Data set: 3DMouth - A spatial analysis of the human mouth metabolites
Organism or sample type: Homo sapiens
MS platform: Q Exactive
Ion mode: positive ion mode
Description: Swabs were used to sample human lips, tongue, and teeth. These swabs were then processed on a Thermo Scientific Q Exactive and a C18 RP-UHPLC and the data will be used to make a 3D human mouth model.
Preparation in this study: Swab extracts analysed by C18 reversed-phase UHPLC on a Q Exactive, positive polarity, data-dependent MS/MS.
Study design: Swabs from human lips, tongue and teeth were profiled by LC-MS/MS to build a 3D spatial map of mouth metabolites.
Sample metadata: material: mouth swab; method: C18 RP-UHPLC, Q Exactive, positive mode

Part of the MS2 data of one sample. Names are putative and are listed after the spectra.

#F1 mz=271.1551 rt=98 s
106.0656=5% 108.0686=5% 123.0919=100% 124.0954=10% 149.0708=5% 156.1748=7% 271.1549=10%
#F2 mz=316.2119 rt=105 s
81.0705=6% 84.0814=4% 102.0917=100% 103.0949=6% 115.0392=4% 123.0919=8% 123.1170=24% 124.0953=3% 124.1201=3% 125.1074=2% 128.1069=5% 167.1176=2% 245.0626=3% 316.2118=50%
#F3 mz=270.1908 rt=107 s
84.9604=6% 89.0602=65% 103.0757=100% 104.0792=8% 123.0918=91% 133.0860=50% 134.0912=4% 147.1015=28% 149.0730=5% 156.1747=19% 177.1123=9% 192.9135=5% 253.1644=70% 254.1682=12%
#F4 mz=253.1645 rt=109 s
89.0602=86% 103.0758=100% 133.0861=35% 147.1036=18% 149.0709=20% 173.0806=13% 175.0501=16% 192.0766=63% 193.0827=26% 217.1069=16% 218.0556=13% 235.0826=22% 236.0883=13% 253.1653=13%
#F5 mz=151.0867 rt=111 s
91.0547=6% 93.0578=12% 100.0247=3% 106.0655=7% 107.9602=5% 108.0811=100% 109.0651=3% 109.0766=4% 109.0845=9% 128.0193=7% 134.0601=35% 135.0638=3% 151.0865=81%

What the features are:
F1 (271.1551): Best ion formula, uncertain: C15H19N4O+.
Ranked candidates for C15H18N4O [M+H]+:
- 1,3-bis(5-amino-2-methylphenyl)urea, Cc1ccc(N)cc1NC(=O)Nc1cc(N)ccc1C (0.23)
- 1,3-bis(3-amino-4-methylphenyl)urea, Cc1ccc(NC(=O)Nc2ccc(C)c(N)c2)cc1N (0.07)
- not listed (0.70)
Fragment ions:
- 106.0656 C7H8N+
- 123.0919 C7H11N2+
- 149.0708 C8H9N2O+
- 271.1549 precursor
F2 (316.2119): Likely formula C16H29NO5 ([M+H]+, ion C16H30NO5+). Likely class: Fatty Acyls.
Ranked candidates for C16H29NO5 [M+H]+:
- COC(=O)CCC(=O)OCCN1C(C)(C)CC(O)CC1(C)C (0.11)
- CC1(C)CC(OC(=O)CCCC(=O)O)CC(C)(C)N1CCO (in silico) (0.03)
- COC(=O)CCC(=O)OC1CC(C)(C)N(CCO)C(C)(C)C1 (in silico) (0.03)
- not listed (0.83)
Fragment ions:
- 81.0705 C6H9+
- 102.0917 C5H12NO+
- 115.0392 C5H7O3+
- 123.1170 C9H15+
- 128.1069 C7H14NO+
- 316.2118 precursor
F3 (270.1908): C11H24O6, seen as [M+NH4]+; assigned to 2,5,8,11,14-Pentaoxahexadecan-16-ol, COCCOCCOCCOCCOCCO. Likely class: Organooxygen compounds.
Ranked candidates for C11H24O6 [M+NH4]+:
- 2,5,8,11,14-Pentaoxahexadecan-16-ol, COCCOCCOCCOCCOCCO (0.91)
- not listed (0.09)
Fragment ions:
- 89.0602 C4H9O2+
- 103.0757 C5H11O2+ (*CCOCCOC)
- 133.0860 C6H13O3+
- 147.1015 C7H15O3+ (*CCOCCOCCOC)
- 156.1747 C10H22N+
- 177.1123 C8H17O4+ (C3H11NO2 lost)
- 253.1644 C11H25O6+ (NH3 lost)
F4 (253.1645): Likely formula C11H24O6 ([M+H]+, ion C11H25O6+). Likely class: Organooxygen compounds.
Ranked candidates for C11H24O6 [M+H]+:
- 2,5,8,11,14-Pentaoxahexadecan-16-ol, COCCOCCOCCOCCOCCO (0.19)
- not listed (0.81)
Fragment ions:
- 89.0602 C4H9O2+
- 103.0758 C5H11O2+
- 133.0861 C6H13O3+
- 173.0806 C8H13O4+ (C3H12O2 lost)
- 253.1653 precursor
F5 (151.0867): The ion is C8H11N2O+. Likely class: Benzene and substituted derivatives.
Fragment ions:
- 91.0547 C7H7+ (CH4N2O lost)
- 93.0578 C6H7N+•
- 106.0655 C7H8N+ (CH3NO lost)
- 108.0811 C7H10N+ (HNCO lost)
- 134.0601 C8H8NO+ (NH3 lost)
- 151.0865 precursor
